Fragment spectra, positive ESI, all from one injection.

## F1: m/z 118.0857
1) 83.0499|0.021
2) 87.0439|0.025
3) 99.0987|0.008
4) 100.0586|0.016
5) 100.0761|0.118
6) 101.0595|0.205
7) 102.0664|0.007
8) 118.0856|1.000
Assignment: Ion formula C5H12NO2+; adduct and structure open. Confidence 1.00. Retention time: 0.3 min.
Peak formulas, by exact mass: 83.0499 = C5H7O+ loss of H2O + NH3 | 87.0439 = C4H7O2+ loss of CH5N | 100.0761 = C5H10NO+ loss of H2O | 101.0595 = C5H9O2+ loss of NH3 | 118.0856 = precursor

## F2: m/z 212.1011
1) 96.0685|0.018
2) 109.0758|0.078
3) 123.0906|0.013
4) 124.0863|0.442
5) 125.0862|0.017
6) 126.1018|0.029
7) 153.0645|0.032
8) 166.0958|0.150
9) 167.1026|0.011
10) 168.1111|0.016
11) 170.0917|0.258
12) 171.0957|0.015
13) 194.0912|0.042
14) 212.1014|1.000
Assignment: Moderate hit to N-Acetyl-3-methylhistidine, CC(=O)NC(Cc1cncn1C)C(=O)O; C9H13N3O3 as [M+H]+. The formula is firmer than the structure. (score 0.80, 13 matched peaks). Retention time: 0.3 min.
Peak formulas, by exact mass: 109.0758 = C6H9N2+ | 124.0863 = C6H10N3+ loss of C3H4O3 | 126.1018 = C6H12N3+ loss of C3H2O3 | 153.0645 = C7H9N2O2+ loss of C2H5NO | 166.0958 = C8H12N3O+ loss of CH2O2 | 168.1111 = C8H14N3O+ loss of CO2 | 170.0917 = C7H12N3O2+ loss of C2H2O | 194.0912 = C9H12N3O2+ loss of H2O | 212.1014 = precursor

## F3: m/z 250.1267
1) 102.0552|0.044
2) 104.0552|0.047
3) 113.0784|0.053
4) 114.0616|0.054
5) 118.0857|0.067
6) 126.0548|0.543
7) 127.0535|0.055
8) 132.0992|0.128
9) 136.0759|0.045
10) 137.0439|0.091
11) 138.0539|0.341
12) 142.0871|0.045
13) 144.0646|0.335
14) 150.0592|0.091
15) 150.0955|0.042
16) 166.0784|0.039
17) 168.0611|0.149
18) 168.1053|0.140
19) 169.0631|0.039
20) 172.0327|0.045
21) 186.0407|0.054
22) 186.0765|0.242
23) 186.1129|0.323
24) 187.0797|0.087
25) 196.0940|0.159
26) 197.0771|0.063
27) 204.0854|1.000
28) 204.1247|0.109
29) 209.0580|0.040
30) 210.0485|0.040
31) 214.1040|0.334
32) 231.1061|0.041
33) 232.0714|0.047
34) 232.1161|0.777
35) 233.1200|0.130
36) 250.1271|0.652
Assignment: Ion C10H20NO6+, likely [M+H]+ of C10H19NO6; structure open. Confidence 0.89. Retention time: 0.4 min.
Peak formulas, by exact mass: 102.0552 = C4H8NO2+ | 118.0857 = C5H12NO2+ | 126.0548 = C6H8NO2+ | 136.0759 = C8H10NO+ | 137.0439 = C4H9O5+ | 138.0539 = C7H8NO2+ | 144.0646 = C6H10NO3+ | 186.0765 = C8H12NO4+ loss of C2H8O2 | 186.1129 = C9H16NO3+ loss of CH2O2 + H2O | 204.0854 = C8H14NO5+ loss of C2H6O | 232.1161 = C10H18NO5+ loss of H2O | 250.1271 = precursor

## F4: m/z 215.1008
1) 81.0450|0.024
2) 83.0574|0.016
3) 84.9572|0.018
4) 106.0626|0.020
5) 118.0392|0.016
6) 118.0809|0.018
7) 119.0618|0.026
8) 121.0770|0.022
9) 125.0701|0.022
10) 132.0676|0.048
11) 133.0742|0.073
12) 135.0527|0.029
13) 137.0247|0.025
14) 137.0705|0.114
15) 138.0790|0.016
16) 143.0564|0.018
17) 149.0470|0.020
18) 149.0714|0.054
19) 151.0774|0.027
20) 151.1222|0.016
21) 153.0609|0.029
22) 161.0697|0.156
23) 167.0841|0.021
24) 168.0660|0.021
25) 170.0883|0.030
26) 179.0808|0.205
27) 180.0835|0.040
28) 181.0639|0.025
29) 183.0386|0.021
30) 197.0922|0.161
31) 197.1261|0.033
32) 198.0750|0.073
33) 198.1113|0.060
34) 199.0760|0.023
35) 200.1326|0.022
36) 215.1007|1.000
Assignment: Ion formula C9H15N2O4+; adduct and structure open. Confidence 0.95. Retention time: 0.4 min.
Peak formulas, by exact mass: 81.0450 = C4H5N2+ | 125.0701 = C6H9N2O+ loss of C3H6O3 | 133.0742 = C8H9N2+ loss of CH6O4 | 137.0705 = C7H9N2O+ loss of C2H6O3 | 149.0714 = C8H9N2O+ loss of CH6O3 | 161.0697 = C9H9N2O+ loss of 3 H2O | 168.0660 = C8H10NO3+ loss of CH5NO | 179.0808 = C9H11N2O2+ loss of 2 H2O | 197.0922 = C9H13N2O3+ loss of H2O | 198.0750 = C9H12NO4+ loss of NH3 | 215.1007 = precursor

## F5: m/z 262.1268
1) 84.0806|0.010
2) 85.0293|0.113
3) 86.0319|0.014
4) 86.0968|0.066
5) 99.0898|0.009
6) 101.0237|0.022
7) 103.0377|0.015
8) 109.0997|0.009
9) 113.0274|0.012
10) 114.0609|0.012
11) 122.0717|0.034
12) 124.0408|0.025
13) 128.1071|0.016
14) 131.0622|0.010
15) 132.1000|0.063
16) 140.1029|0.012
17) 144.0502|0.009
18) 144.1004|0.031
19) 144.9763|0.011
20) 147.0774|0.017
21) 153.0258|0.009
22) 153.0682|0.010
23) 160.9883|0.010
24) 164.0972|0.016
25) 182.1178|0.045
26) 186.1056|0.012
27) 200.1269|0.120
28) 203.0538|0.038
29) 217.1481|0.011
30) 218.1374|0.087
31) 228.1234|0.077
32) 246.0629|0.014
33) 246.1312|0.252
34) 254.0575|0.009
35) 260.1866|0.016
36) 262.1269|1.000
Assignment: Fragments are those of a acylcarnitine. Mass fits CAR 4:1;O2, C11H19NO6, as [M+H]+. Retention time: 0.6 min.
Peak formulas, by exact mass: 85.0293 = C4H5O2+ | 86.0968 = C5H12N+ | 101.0237 = C4H5O3+ | 103.0377 = C4H7O3+ | 128.1071 = C7H14NO+ | 144.1004 = C7H14NO2+ | 182.1178 = C10H16NO2+ loss of CH4O4 | 200.1269 = C10H18NO3+ loss of CH2O3 | 203.0538 = C8H11O6+ loss of C3H9N | 218.1374 = C10H20NO4+ loss of CO2 | 262.1269 = precursor

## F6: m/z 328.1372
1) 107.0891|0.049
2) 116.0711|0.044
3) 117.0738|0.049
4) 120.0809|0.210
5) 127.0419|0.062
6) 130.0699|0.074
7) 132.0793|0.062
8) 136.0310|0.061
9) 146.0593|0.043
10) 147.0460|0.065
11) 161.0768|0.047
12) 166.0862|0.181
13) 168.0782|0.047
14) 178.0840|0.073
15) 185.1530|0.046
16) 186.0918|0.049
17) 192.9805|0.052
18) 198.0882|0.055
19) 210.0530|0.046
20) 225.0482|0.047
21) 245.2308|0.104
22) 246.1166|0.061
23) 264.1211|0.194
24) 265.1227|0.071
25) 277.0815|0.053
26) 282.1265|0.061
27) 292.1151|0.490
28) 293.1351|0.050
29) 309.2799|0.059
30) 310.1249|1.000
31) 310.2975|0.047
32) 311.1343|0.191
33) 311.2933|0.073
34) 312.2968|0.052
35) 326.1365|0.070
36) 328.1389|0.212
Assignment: Ion C15H22NO7+, likely [M+H]+ of C15H21NO7; structure open. Confidence 0.84. Retention time: 1.4 min.
Peak formulas, by exact mass: 116.0711 = C5H10NO2+ | 120.0809 = C8H10N+ | 132.0793 = C9H10N+ | 146.0593 = C9H8NO+ | 166.0862 = C9H12NO2+ | 186.0918 = C12H12NO+ | 210.0530 = C13H8NO2+ | 264.1211 = C14H18NO4+ loss of CH2O2 + H2O | 292.1151 = C15H18NO5+ loss of 2 H2O | 310.1249 = C15H20NO6+ loss of H2O | 328.1389 = precursor

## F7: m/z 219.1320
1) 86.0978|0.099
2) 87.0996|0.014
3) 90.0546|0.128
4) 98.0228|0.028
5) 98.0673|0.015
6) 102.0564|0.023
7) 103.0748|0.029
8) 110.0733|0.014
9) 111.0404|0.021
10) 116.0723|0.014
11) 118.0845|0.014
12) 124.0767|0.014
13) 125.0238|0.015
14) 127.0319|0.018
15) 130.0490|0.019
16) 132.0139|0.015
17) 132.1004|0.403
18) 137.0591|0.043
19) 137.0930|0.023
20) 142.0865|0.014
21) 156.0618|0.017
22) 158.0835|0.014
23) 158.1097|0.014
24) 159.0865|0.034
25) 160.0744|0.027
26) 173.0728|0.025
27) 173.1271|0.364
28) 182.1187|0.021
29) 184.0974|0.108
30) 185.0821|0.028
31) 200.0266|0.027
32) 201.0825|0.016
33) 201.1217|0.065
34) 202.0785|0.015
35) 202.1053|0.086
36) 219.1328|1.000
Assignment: Ion C9H19N2O4+, likely [M+H]+ of C9H18N2O4; structure open. Confidence 0.98. Retention time: 1.5 min.
Peak formulas, by exact mass: 90.0546 = C3H8NO2+ | 98.0228 = C4H4NO2+ | 103.0748 = C5H11O2+ | 130.0490 = C5H8NO3+ loss of C4H11NO | 132.1004 = C6H14NO2+ loss of C3H5NO2 | 137.0591 = C8H9O2+ loss of CH10N2O2 | 173.1271 = C8H17N2O2+ loss of CH2O2 | 184.0974 = C9H14NO3+ loss of H2O + NH3 | 201.1217 = C9H17N2O3+ loss of H2O | 202.1053 = C9H16NO4+ loss of NH3 | 219.1328 = precursor

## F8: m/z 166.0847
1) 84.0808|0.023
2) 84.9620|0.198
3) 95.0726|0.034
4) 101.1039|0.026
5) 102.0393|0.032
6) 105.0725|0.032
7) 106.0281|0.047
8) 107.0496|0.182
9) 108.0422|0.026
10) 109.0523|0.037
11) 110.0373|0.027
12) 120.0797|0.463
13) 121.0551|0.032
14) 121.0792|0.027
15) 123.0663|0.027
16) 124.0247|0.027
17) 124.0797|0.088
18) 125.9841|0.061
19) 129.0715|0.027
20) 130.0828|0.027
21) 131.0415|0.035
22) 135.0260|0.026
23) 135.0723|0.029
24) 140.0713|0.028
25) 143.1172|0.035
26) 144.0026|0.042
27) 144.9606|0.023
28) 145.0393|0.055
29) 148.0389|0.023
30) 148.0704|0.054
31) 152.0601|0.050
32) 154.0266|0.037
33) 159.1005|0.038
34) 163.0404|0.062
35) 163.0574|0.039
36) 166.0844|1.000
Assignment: Ion C9H12NO2+, likely [M+H]+ of C9H11NO2; structure open. Confidence 0.92. Retention time: 1.6 min.
Peak formulas, by exact mass: 84.0808 = C5H10N+ loss of C4H2O2 | 106.0281 = C6H4NO+ loss of C3H8O | 107.0496 = C7H7O+ loss of C2H5NO | 120.0797 = C8H10N+ loss of CH2O2 | 140.0713 = C7H10NO2+ loss of C2H2 | 166.0844 = precursor

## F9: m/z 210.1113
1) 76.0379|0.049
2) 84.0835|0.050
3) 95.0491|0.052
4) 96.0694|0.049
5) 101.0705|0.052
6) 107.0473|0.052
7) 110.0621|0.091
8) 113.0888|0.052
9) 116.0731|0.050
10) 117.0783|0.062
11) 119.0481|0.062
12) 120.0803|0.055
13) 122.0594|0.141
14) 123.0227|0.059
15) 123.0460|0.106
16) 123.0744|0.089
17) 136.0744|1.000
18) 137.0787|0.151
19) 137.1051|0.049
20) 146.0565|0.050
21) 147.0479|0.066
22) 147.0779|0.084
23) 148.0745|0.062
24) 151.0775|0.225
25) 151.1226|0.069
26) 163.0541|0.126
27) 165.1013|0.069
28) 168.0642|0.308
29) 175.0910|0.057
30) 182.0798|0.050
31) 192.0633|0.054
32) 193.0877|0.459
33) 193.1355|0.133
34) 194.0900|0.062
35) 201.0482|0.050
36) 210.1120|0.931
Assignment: Ion C11H16NO3+, likely [M+H]+ of C11H15NO3; structure open. Confidence 0.90. Retention time: 2.0 min.
Chance of each structure for C11H15NO3 [M+H]+: Tyrosine ethyl ester, CCOC(=O)C(N)Cc1ccc(O)cc1 (18%) | something else (82%)
Peak formulas, by exact mass: 76.0379 = C2H6NO2+ | 95.0491 = C6H7O+ | 119.0481 = C8H7O+ loss of C3H9NO2 | 120.0803 = C8H10N+ loss of C3H6O3 | 122.0594 = C7H8NO+ loss of C4H8O2 | 136.0744 = C8H10NO+ loss of C3H6O2 | 148.0745 = C9H10NO+ loss of C2H6O2 | 168.0642 = C8H10NO3+ loss of C3H6 | 182.0798 = C9H12NO3+ loss of C2H4 | 210.1120 = precursor

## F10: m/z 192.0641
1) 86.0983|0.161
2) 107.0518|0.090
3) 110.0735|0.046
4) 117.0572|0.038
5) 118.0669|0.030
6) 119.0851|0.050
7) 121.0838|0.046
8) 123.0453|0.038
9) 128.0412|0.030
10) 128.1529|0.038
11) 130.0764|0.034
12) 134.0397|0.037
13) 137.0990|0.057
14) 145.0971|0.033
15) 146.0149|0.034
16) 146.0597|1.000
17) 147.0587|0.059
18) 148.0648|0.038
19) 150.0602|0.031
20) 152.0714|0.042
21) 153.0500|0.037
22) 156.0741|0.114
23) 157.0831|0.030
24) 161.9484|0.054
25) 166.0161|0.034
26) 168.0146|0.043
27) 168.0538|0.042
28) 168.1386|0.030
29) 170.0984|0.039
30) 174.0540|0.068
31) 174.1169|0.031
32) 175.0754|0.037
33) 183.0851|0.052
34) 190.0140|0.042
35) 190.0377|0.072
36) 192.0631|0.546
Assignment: Ion C10H10NO3+, likely [M+H]+ of C10H9NO3; structure open. Confidence 0.96. Retention time: 2.0 min.
Peak formulas, by exact mass: 146.0597 = C9H8NO+ loss of CH2O2 | 174.0540 = C10H8NO2+ loss of H2O | 192.0631 = precursor

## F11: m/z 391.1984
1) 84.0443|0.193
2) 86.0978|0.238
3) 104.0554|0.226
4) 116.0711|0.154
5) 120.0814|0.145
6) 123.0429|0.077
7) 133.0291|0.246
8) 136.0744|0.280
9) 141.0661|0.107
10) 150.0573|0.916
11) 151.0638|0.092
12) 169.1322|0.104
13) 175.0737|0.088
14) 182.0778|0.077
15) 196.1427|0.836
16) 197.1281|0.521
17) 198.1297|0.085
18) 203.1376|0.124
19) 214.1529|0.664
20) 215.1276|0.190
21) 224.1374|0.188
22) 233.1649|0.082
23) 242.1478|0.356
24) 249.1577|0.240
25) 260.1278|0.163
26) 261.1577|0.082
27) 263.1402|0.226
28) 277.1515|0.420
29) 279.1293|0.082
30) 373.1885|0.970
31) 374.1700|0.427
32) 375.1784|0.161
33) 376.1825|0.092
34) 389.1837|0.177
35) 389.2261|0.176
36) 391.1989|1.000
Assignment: Ion C16H31N4O5S+, likely [M+H]+ of C16H30N4O5S; structure open. Confidence 0.97. Retention time: 2.1 min.
Peak formulas, by exact mass: 84.0443 = C4H6NO+ | 116.0711 = C5H10NO2+ | 120.0814 = C8H10N+ | 123.0429 = C7H7O2+ | 133.0291 = C8H5O2+ | 136.0744 = C8H10NO+ | 141.0661 = C6H9N2O2+ | 150.0573 = C5H12NO2S+ | 169.1322 = C9H17N2O+ | 175.0737 = C11H11O2+ | 182.0778 = C4H12N3O5+ | 196.1427 = C10H18N3O+ | 197.1281 = C10H17N2O2+ | 203.1376 = C9H19N2O3+ | 214.1529 = C10H20N3O2+ | 224.1374 = C11H18N3O2+ | 233.1649 = C14H21N2O+ | 242.1478 = C11H20N3O3+ | 249.1577 = C14H21N2O2+ | 260.1278 = C15H18NO3+ | 261.1577 = C15H21N2O2+ | 373.1885 = C16H29N4O4S+ loss of H2O | 374.1700 = C16H28N3O5S+ loss of NH3 | 391.1989 = precursor

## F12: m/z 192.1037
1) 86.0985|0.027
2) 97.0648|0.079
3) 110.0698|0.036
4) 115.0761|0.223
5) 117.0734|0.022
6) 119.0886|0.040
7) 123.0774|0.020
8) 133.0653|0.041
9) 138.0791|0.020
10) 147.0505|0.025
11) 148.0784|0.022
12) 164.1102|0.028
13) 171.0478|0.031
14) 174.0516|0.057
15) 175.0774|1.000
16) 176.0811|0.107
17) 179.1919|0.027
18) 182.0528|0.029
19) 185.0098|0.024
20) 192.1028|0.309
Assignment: Ion formula C8H18NO2S+; adduct and structure open. Confidence 0.99. Retention time: 2.1 min.
Peak formulas, by exact mass: 97.0648 = C6H9O+ loss of C2H9NOS | 115.0761 = C6H11O2+ loss of C2H7NS | 119.0886 = C6H15S+ loss of C2H3NO2 | 175.0774 = C8H15O2S+ loss of NH3 | 192.1028 = precursor

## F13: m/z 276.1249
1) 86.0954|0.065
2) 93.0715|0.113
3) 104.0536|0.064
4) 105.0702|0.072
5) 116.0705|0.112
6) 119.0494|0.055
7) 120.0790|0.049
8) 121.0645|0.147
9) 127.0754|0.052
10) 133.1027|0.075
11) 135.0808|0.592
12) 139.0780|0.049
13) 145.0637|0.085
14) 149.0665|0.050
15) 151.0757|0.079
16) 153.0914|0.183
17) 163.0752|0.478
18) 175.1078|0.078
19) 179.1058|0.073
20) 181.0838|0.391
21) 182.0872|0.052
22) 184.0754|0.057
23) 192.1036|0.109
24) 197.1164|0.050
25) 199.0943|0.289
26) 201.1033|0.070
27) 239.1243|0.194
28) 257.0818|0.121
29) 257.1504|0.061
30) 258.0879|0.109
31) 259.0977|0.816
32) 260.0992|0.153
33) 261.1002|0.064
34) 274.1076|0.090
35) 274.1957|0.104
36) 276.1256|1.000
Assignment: Ion formula C12H22NO4S+; adduct and structure open. Confidence 0.96. Retention time: 2.3 min.
Peak formulas, by exact mass: 105.0702 = C8H9+ | 119.0494 = C8H7O+ | 121.0645 = C8H9O+ | 127.0754 = C7H11O2+ | 133.1027 = C7H17S+ | 135.0808 = C9H11O+ | 145.0637 = C10H9O+ | 151.0757 = C9H11O2+ | 153.0914 = C9H13O2+ | 163.0752 = C10H11O2+ | 179.1058 = C11H15O2+ loss of CH7NO2S | 181.0838 = C10H13O3+ loss of C2H9NOS | 192.1036 = C8H18NO2S+ loss of C4H4O2 | 197.1164 = C11H17O3+ loss of CH5NOS | 199.0943 = C10H15O4+ loss of C2H7NS | 259.0977 = C12H19O4S+ loss of NH3 | 276.1256 = precursor

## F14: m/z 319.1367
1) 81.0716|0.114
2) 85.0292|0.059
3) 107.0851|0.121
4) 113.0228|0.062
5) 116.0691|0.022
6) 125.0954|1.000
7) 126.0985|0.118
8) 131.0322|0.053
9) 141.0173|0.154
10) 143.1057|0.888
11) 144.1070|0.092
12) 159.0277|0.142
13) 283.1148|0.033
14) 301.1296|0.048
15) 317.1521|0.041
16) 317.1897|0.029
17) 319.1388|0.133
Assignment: Ion formula C14H23O8+; adduct and structure open. Confidence 0.99. Retention time: 2.4 min.
Peak formulas, by exact mass: 85.0292 = C4H5O2+ | 107.0851 = C8H11+ | 113.0228 = C5H5O3+ | 125.0954 = C8H13O+ | 131.0322 = C5H7O4+ | 141.0173 = C6H5O4+ | 143.1057 = C8H15O2+ | 159.0277 = C6H7O5+ | 301.1296 = C14H21O7+ loss of H2O | 319.1388 = precursor

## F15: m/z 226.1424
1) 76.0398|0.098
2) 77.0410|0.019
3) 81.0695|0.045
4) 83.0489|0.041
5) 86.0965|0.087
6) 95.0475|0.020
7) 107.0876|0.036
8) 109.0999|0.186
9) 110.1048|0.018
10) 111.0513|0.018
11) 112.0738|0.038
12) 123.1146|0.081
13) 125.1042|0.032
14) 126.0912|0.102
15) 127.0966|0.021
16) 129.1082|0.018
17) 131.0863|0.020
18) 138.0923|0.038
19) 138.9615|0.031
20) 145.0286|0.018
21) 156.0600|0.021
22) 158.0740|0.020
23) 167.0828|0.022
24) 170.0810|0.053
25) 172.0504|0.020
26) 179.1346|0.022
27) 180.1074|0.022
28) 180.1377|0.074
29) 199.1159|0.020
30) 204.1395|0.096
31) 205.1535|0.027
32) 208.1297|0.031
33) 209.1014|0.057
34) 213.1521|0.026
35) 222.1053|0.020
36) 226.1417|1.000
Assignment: Ion formula C12H20NO3+; adduct and structure open. Confidence 0.99. Retention time: 2.7 min.
Peak formulas, by exact mass: 76.0398 = C2H6NO2+ | 81.0695 = C6H9+ | 83.0489 = C5H7O+ | 86.0965 = C5H12N+ | 95.0475 = C6H7O+ | 109.0999 = C8H13+ | 126.0912 = C7H12NO+ | 131.0863 = C10H11+ loss of C2H9NO3 | 170.0810 = C8H12NO3+ loss of C4H8 | 180.1377 = C11H18NO+ loss of CH2O2 | 226.1417 = precursor

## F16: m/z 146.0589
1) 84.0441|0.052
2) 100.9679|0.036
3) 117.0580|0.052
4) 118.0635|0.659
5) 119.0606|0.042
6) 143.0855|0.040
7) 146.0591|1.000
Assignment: Ion formula C9H8NO+; adduct and structure open. Confidence 1.00. Retention time: 2.9 min.
Peak formulas, by exact mass: 118.0635 = C8H8N+ loss of CO | 146.0591 = precursor

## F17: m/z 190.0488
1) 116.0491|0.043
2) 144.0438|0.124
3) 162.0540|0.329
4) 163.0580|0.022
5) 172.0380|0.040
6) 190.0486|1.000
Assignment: Level 3: C10H7NO3 | [M+H]+ | Kynurenic acid or isomer | c1(=O)cc(C(=O)O)[nH]c2ccccc12. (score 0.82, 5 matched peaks). Retention time: 3.0 min.
Peak formulas, by exact mass: 116.0491 = C8H6N+ loss of C2H2O3 | 144.0438 = C9H6NO+ loss of CH2O2 | 162.0540 = C9H8NO2+ loss of CO | 172.0380 = C10H6NO2+ loss of H2O | 190.0486 = precursor

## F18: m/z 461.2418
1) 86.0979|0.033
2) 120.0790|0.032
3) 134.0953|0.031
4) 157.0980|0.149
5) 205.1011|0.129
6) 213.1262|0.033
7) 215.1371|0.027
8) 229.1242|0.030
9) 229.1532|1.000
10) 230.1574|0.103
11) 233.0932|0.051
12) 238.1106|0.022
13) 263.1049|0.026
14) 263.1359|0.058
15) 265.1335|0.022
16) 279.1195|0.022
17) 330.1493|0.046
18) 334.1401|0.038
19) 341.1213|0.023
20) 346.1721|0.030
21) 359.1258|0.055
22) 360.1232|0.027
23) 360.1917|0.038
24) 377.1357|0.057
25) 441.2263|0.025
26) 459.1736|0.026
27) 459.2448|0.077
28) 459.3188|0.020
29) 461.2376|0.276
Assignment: Ion C20H37N4O6S+, likely [M+H]+ of C20H36N4O6S; structure open. Confidence 0.92. Retention time: 3.1 min.
Chance of each structure for C20H36N4O6S [M+H]+: CCC(C)C(NC(=O)C1CCCN1C(=O)C(CCSC)NC(=O)C(N)C(C)O)C(=O)O (in silico) (13%) | CSCCC(NC(=O)C(N)C(C)O)C(=O)N1CCCC1C(=O)NC(CC(C)C)C(=O)O (in silico) (6%) | something else (81%)
Peak formulas, by exact mass: 229.1532 = C11H21N2O3+ | 359.1258 = C15H23N2O6S+ | 461.2376 = precursor

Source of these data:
Organism or sample type: Mus musculus
Acquired on: maXis
Extract: ethanol-water (9:1)
Strain: FVB
Time: 5 months
Treatment: high-fat diet
Material: feces
Method: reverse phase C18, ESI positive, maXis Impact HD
Antibiotics: none
Health: FVB, NASH driven HCC
Study: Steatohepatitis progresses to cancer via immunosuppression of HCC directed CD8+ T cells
